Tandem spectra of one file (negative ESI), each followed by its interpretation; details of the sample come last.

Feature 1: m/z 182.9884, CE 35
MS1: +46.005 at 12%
- 40.019:1
- 66.999:2
- 68.995:100 CF3-
- 112.985:26 C2F3O2- loss of CHF3
- 116.995:7
Interpretation: The ion is C3HF6O2-. It comes off at 725 s.

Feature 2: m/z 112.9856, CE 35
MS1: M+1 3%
- 40.019:2
- 44.998:56
- 68.995:100 CF3- loss of CO2
- 112.985:1 C2F3O2- (precursor)
Interpretation: The ion is C2F3O2-. Likely class: Carboxylic acids and derivatives. Possibly formed in the source. It comes off at 728 s.

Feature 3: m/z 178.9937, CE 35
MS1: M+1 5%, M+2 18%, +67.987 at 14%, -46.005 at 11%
- 40.019:1
- 58.993:1
- 65.003:1
- 66.999:1
- 68.995:100 CF3-
- 84.990:3
- 90.998:1
- 92.995:36 C3F3- loss of CHF3O
- 108.990:41 C3F3O- loss of CHF3
- 111.005:2
- 130.991:1
- 139.000:1
- 158.987:16 C4F5O- loss of HF
- 178.993:7 C4HF6O- (precursor)
Interpretation: The ion is C4HF6O-. It comes off at 732 s.

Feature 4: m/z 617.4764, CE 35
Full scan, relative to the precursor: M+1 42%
- 94.994:3
- 112.985:5 C2H2NaO4-
- 116.106:3
- 141.128:4 C9H17O-
- 170.987:3
- 171.102:11 C9H15O3-
- 181.084:5 C8H14NaO3-
- 183.099:12 C8H16NaO3-
- 193.084:14 C9H14NaO3-
- 222.086:9
- 232.984:2
- 251.237:2 C17H31O-
- 252.989:3
- 253.253:3 C17H33O-
- 279.232:6 C18H31O2-
- 281.247:19 C18H33O2-
- 290.986:3
- 295.226:4 C18H31O3-
- 297.243:5
- 299.200:3 C20H27O2-
- 301.215:4 C20H29O2-
- 305.209:26 C17H30NaO3-
- 307.224:4 C17H32NaO3-
- 313.238:40 C18H33O4-
- 314.989:3
- 315.254:3
- 316.982:3
- 317.209:13 C18H30NaO3-
- 319.000:3
- 319.224:12 C18H32NaO3-
- 326.986:3
- 335.220:12
- 358.993:3
- 368.995:3
- 505.690:2
- 617.476:100 C36H66NaO6- (precursor)
Interpretation: Ion C36H66NaO6-, likely [M+Na-2H]- of C36H68O6; structure open. Another ion of the same compound would help confirm this. It comes off at 732 s.

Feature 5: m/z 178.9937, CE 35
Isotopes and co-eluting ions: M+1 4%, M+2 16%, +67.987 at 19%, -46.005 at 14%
- 40.019:1
- 58.994:1
- 59.991:1
- 65.003:1
- 66.999:1
- 68.995:100 CF3-
- 73.008:1
- 84.990:1
- 90.998:1
- 92.995:31 C3F3- loss of CHF3O
- 108.990:38 C3F3O- loss of CHF3
- 111.005:1
- 138.999:1
- 158.987:14 C4F5O- loss of HF
- 178.993:7 C4HF6O- (precursor)
Interpretation: The ion is C4HF6O-. It comes off at 726 s.

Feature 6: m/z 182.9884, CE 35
- 40.019:1
- 66.999:3
- 68.995:100 CF3-
- 92.995:1
- 94.993:1
- 112.985:26 C2F3O2- loss of CHF3
- 116.995:8
Interpretation: The ion is C3HF6O2-. It comes off at 729 s.

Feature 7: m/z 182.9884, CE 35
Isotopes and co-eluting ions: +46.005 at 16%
- 66.999:3
- 68.995:100 CF3-
- 112.985:29 C2F3O2- loss of CHF3
- 116.995:7
Interpretation: The ion is C3HF6O2-. It comes off at 722 s.

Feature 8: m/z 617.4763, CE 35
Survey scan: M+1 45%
- 112.985:2 C2H2NaO4-
- 141.092:3 C8H13O2-
- 141.128:4 C9H17O-
- 143.107:3 C8H15O2-
- 144.990:2
- 155.144:3 C10H19O-
- 170.987:2
- 171.102:13 C9H15O3-
- 181.084:7 C8H14NaO3-
- 183.100:14 C8H16NaO3-
- 193.084:13 C9H14NaO3-
- 205.250:2
- 222.087:12
- 251.237:3 C17H31O-
- 253.253:5 C17H33O-
- 279.231:5 C18H31O2-
- 281.247:27 C18H33O2-
- 295.226:7 C18H31O3-
- 297.243:7 C18H33O3-
- 299.198:3 C18H28NaO2-
- 301.214:4 C18H30NaO2-
- 305.209:25 C17H30NaO3-
- 307.224:5 C17H32NaO3-
- 311.221:3 C18H31O4-
- 313.238:41 C18H33O4-
- 317.209:16
- 319.224:16 C18H32NaO3-
- 320.995:2
- 326.988:2
- 335.219:13 C18H32NaO4-
- 346.992:3
- 362.986:3
- 364.982:3
- 384.990:2
- 402.979:2
- 617.476:100 C36H66NaO6- (precursor)
Interpretation: Ion C36H66NaO6-, likely [M+Na-2H]- of C36H68O6; structure open. Another ion of the same compound would help confirm this. It comes off at 725 s.

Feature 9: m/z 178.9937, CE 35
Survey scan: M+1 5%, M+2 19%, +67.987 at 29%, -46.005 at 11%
- 40.019:2
- 58.993:2
- 68.995:100 CF3-
- 84.990:1
- 90.999:1
- 92.995:30 C3F3- loss of CHF3O
- 108.990:37 C3F3O- loss of CHF3
- 111.005:2
- 158.987:11 C4F5O- loss of HF
- 173.952:1
- 178.993:5 C4HF6O- (precursor)
Interpretation: The ion is C4HF6O-. It comes off at 722 s.

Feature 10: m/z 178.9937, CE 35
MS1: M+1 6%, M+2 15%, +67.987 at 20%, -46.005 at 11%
- 40.019:1
- 58.993:2
- 65.003:1
- 66.999:1
- 68.995:100 CF3-
- 71.962:1
- 84.990:2
- 92.995:30 C3F3- loss of CHF3O
- 108.990:37 C3F3O- loss of CHF3
- 111.005:1
- 158.987:16 C4F5O- loss of HF
- 178.993:7 C4HF6O- (precursor)
Interpretation: The ion is C4HF6O-. It comes off at 729 s.

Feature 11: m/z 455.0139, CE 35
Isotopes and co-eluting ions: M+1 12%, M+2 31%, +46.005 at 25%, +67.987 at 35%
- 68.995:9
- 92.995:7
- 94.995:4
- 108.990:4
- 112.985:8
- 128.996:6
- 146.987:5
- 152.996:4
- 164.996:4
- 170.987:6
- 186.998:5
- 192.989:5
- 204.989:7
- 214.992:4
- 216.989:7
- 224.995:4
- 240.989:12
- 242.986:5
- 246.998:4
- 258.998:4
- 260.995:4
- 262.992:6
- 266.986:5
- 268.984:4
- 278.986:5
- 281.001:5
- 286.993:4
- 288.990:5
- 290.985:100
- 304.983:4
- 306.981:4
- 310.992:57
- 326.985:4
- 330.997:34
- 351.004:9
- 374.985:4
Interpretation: No confident match or formula. It comes off at 732 s.

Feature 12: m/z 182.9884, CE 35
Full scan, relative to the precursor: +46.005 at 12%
- 40.019:1
- 66.998:3
- 68.995:100 CF3-
- 75.005:1
- 112.985:27 C2F3O2- loss of CHF3
- 116.995:8
Interpretation: The ion is C3HF6O2-. It comes off at 733 s.

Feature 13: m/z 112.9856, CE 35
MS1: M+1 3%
- 40.019:1
- 44.998:50
- 68.995:100 CF3- loss of CO2
Interpretation: The ion is C2F3O2-. Likely class: Carboxylic acids and derivatives. Possibly formed in the source. It comes off at 732 s.

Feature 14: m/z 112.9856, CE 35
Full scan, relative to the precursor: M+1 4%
- 40.019:2
- 44.998:59
- 68.995:100 CF3- loss of CO2
- 112.985:1 C2F3O2- (precursor)
Interpretation: The ion is C2F3O2-. Possibly formed in the source. It comes off at 722 s.

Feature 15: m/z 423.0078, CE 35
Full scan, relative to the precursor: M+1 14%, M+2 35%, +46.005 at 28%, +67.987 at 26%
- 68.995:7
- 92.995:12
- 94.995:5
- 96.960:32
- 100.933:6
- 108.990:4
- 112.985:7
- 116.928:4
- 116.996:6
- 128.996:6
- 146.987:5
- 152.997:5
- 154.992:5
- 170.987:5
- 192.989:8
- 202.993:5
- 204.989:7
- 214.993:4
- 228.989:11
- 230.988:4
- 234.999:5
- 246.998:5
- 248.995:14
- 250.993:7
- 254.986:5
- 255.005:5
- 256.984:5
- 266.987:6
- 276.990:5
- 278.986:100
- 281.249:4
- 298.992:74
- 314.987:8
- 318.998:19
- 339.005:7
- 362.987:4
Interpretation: No confident match or formula. It comes off at 726 s.

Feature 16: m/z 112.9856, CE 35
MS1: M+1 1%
- 40.019:1
- 44.998:50
- 68.995:100 CF3- loss of CO2
- 112.985:1 C2F3O2- (precursor)
Interpretation: The ion is C2F3O2-. Possibly formed in the source. It comes off at 725 s.

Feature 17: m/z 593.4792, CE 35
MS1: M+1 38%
- 127.112:3 C8H15O-
- 139.113:3 C9H15O-
- 141.128:3 C9H17O-
- 146.987:5
- 157.086:10 C8H13O3-
- 169.122:3 C10H17O2-
- 171.102:29 C9H15O3-
- 178.993:3
- 201.112:18 C10H17O4-
- 246.999:4
- 264.990:4
- 277.216:31 C18H29O2-
- 279.232:34 C18H31O2-
- 281.247:7 C18H33O2-
- 294.999:3
- 295.227:25 C18H31O3-
- 297.242:47 C18H33O3-
- 303.005:3
- 308.996:3
- 313.237:14 C18H33O4-
- 314.985:5
- 315.255:4
- 320.995:6
- 324.990:3
- 326.986:4
- 328.983:3
- 341.002:5
- 348.990:5
- 352.980:3
- 368.996:7
- 389.003:6
- 409.010:4
- 513.468:4
- 557.458:3
- 575.467:9 C36H63O5- loss of H2O
- 593.478:100 C36H65O6- (precursor)
Interpretation: The ion is C36H65O6-. It comes off at 730 s.

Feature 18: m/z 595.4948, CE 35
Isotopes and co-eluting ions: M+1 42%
- 112.986:1
- 125.097:3
- 127.112:3 C8H15O-
- 139.113:1
- 141.128:7 C9H17O-
- 143.107:2
- 153.128:1
- 155.107:4 C9H15O2-
- 169.123:2
- 171.102:8 C9H15O3-
- 171.139:2
- 201.113:2
- 231.004:1
- 251.237:1
- 253.254:1
- 261.222:2
- 269.248:1
- 277.216:1
- 277.253:1
- 279.232:70 C18H31O2-
- 279.257:1
- 281.248:24 C18H33O2-
- 295.227:10 C18H31O3-
- 295.263:1
- 297.243:45 C18H33O3-
- 311.222:2
- 313.238:29
- 314.986:1
- 315.253:55 C18H35O4-
- 346.993:1
- 350.985:1
- 373.346:2
- 515.483:3
- 559.472:5
- 577.482:11 C36H65O5- loss of H2O
- 595.493:100 C36H67O6- (precursor)
Interpretation: The ion is C36H67O6-. It comes off at 730 s.

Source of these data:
Sample origin: Homo sapiens
MS platform: Thermo Orbitrap Fusion Lumos Tribrid
Treatment: CD19 CAR T cell therapy
Method: reversed-phase negative
Time: day 28 after CAR T infusion
Material: bone marrow serum
Clinical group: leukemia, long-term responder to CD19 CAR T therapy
This injection: outcome: Long-term responders
Project: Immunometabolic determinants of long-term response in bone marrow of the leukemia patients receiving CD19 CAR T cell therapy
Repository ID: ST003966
